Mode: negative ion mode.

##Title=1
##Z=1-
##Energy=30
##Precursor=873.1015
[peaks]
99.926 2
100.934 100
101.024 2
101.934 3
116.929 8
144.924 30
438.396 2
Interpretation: Not annotated. Eluted at 5.8 min.

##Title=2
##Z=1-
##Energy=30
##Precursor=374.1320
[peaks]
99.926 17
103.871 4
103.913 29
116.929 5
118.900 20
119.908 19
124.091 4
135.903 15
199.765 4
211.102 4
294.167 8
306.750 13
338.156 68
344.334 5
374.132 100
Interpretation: Not annotated. Eluted at 5.5 min.

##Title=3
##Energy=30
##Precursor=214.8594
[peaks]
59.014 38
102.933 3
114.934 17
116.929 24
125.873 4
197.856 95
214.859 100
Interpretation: Unassigned. Eluted at 5.3 min.

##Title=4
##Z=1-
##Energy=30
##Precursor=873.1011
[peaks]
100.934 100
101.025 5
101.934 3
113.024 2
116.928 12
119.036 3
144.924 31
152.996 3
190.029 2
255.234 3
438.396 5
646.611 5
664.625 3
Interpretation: Unassigned. Eluted at 5.8 min.

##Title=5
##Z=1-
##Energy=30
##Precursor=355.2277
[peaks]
59.014 1 [C2H3O2-]
80.965 1
132.887 1
137.886 1
163.113 17 [C11H15O-]
174.864 9
179.108 20 [C11H15O2-]
218.855 1
295.228 3
337.219 2
355.228 100 [C23H31O3- precursor]
Interpretation: C23H31O3-; most likely C23H32O3 as [M-H]-. No structure assigned. Eluted at 5.8 min.
Ranked candidates for C23H32O3 [M-H]-: Cc1cc(Cc2cc(C)cc(C(C)(C)CO)c2O)c(O)c(C(C)(C)C)c1 (in silico) (0.07) | Cc1cc(Cc2cc(CO)cc(C(C)(C)C)c2O)c(O)c(C(C)(C)C)c1 (in silico) (0.06) | not listed (0.87)

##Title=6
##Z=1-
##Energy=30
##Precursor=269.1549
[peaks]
107.050 36 [C7H7O-]
149.097 33 [C10H13O-]
269.155 100 [C18H21O2- precursor]
Interpretation: C18H21O2-; most likely C18H22O2 as [M-H]-. No structure assigned. Class: Benzene and substituted derivatives. Eluted at 5.6 min.

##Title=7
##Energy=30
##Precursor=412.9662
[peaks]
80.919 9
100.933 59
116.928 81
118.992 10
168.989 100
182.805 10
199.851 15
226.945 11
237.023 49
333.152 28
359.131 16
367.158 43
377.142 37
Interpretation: No annotation. Eluted at 5.3 min.

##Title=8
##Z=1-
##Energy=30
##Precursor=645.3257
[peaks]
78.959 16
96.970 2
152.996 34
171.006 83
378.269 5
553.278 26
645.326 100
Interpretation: Not annotated. Eluted at 5.3 min.

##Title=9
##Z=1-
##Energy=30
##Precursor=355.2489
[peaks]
59.014 34 [C2H3O2-]
116.929 5
174.864 4
185.119 3
195.139 4 [C12H19O2-]
277.217 10 [C18H29O2- (loss of C2H6O3)]
295.228 100 [C18H31O3- (loss of C2H4O2)]
313.238 21 [C18H33O4- (loss of C2H2O)]
Interpretation: Composition C20H35O5-; not identified further. Eluted at 5.6 min.

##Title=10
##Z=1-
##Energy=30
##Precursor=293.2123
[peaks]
59.014 1 [C2H3O2-]
71.014 1 [C3H3O2-]
96.960 6
99.082 1 [C6H11O-]
109.066 1 [C7H9O-]
113.097 9 [C7H13O-]
125.097 1 [C8H13O-]
132.901 1
134.894 2
149.097 1 [C10H13O-]
167.108 3 [C10H15O2-]
177.128 1 [C12H17O-]
179.108 2 [C11H15O2-]
185.118 3 [C10H17O3-]
195.139 2 [C12H19O2- (loss of C6H10O)]
197.119 1 [C11H17O3- (loss of C7H12)]
220.147 3 [C14H20O2-•]
221.155 9 [C14H21O2- (loss of C4H8O)]
226.956 1
236.105 9
249.220 3
275.204 1
293.213 100 [C18H29O3- precursor]
Interpretation: C18H29O3-; most likely C18H30O3 as [M-H]-. No structure assigned. Eluted at 5.7 min.

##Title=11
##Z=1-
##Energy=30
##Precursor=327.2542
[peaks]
116.928 1
146.938 1
165.129 1 [C11H17O-]
226.948 2
251.239 1 [C17H31O- (loss of C2H4O3)]
277.217 1 [C18H29O2- (loss of CH6O2)]
286.930 1
295.228 6 [C18H31O3- (loss of CH4O)]
297.243 2 [C18H33O3- (loss of CH2O)]
327.254 100 [C19H35O4- precursor]
Interpretation: C19H35O4-; most likely C19H36O4 as [M-H]-. No structure assigned. Eluted at 5.5 min.

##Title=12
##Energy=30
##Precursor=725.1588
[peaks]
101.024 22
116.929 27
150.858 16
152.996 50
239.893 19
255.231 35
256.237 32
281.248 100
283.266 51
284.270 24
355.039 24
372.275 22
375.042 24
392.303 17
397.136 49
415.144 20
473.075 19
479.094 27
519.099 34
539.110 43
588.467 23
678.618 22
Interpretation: No confident match or formula. Eluted at 5.7 min.

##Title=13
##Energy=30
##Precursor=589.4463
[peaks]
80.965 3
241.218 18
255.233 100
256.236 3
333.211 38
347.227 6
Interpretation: No confident match or formula. Eluted at 5.7 min.

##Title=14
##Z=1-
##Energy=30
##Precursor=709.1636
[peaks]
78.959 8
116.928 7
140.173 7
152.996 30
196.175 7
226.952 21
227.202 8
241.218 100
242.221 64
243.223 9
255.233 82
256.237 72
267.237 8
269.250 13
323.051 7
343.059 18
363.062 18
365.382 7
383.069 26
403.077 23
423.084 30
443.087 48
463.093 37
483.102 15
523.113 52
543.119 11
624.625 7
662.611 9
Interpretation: No annotation. Eluted at 5.6 min.

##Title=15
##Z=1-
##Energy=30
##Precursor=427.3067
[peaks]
59.014 19 [C2H3O2-]
61.029 12 [C2H5O2-]
100.934 3
116.929 3
144.924 2
149.081 3
179.145 6 [C12H19O-]
277.217 100 [C18H29O2-]
278.222 3
295.228 10 [C18H31O3-]
312.766 3
427.306 77 [C24H43O6- precursor]
Interpretation: C24H43O6-; most likely C24H44O6 as [M-H]-. No structure assigned. Class: Fatty Acyls. Eluted at 5.8 min.
Ranked candidates for C24H44O6 [M-H]-: CCCCCC(C=CC=CCCCCCCCC(=O)O)OCCOCCOCCO (in silico) (0.08) | CCCCCC(O)C=CC=CCCCCCCCC(=O)OCCOCCOCCO (in silico) (0.05) | not listed (0.87)

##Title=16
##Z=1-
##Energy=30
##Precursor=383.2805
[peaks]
59.014 8 [C2H3O2-]
61.030 9 [C2H5O2-]
105.056 31 [C4H9O3-]
116.929 6
179.144 5 [C12H19O-]
277.178 3
277.218 100 [C18H29O2-]
295.229 19 [C18H31O3- (loss of C4H8O2)]
325.184 6
383.281 87 [C22H39O5- precursor]
Interpretation: Composition C22H39O5-; not identified further. Class: Fatty Acyls. Eluted at 5.7 min.

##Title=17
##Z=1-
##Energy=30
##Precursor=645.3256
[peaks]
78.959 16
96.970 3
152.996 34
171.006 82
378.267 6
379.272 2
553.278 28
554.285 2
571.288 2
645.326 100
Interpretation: Unassigned. Eluted at 5.4 min.

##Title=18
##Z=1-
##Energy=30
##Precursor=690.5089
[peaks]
116.928 2
152.996 14 [C3H6O5P-]
241.217 6 [C15H29O2-]
255.233 100 [C16H31O2-]
256.236 4
434.268 7 [C21H41NO6P-]
654.607 3
690.508 26 [C37H73NO8P- precursor]
Interpretation: Composition C37H73NO8P-; not identified further. Class: Glycerophospholipids. Eluted at 5.8 min.

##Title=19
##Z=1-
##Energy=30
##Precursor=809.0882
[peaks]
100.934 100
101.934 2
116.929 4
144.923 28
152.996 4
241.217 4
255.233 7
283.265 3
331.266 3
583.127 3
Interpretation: No confident match or formula. Eluted at 5.6 min.

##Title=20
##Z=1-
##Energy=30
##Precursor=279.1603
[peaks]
58.047 2
72.993 18 [C2HO3-]
133.926 2
134.895 23
135.895 5
136.891 12
137.947 2
205.160 3 [C14H21O- (loss of C2H2O3)]
206.825 2
208.822 2
210.822 8
211.821 2
226.941 2
233.155 68 [C15H21O2- (loss of CH2O2)]
233.184 3
235.171 12 [C15H23O2- (loss of CO2)]
241.793 18
242.794 9
243.791 41
243.823 2
261.149 48 [C16H21O3- (loss of H2O)]
279.160 100 [C16H23O4- precursor]
Interpretation: Composition C16H23O4-; not identified further. Eluted at 5.4 min.

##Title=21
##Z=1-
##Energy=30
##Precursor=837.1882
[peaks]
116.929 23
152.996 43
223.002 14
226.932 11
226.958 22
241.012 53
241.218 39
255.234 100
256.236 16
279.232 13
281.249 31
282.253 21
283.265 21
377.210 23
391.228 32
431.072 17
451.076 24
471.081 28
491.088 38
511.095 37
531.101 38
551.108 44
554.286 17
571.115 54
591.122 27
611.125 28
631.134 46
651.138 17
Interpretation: No confident match or formula. Eluted at 5.8 min.

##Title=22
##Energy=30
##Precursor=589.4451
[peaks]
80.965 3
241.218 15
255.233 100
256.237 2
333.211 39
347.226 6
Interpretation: Unknown. Eluted at 5.8 min.

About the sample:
Organism or sample type: Lacticaseibacillus casei
MS platform: Thermo Orbitrap Exploris 120
Study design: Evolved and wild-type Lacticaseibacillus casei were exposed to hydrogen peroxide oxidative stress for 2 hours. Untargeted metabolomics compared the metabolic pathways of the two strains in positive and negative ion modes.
Preparation in this study: Cells grown overnight in MRS, treated with 1.5 mM H2O2 for 2 h at 37 C, washed, pelleted. UPLC (HSS T3 reversed phase) with Orbitrap Exploris 120, positive and negative modes, DDA.
This injection: treatment: hydrogen peroxide oxidative stress; medium: MRS; material: bacterial cells; dose: 1.5 mM; method: negative ion mode, reversed phase; genotype: wild type; time: 2 hours
Project: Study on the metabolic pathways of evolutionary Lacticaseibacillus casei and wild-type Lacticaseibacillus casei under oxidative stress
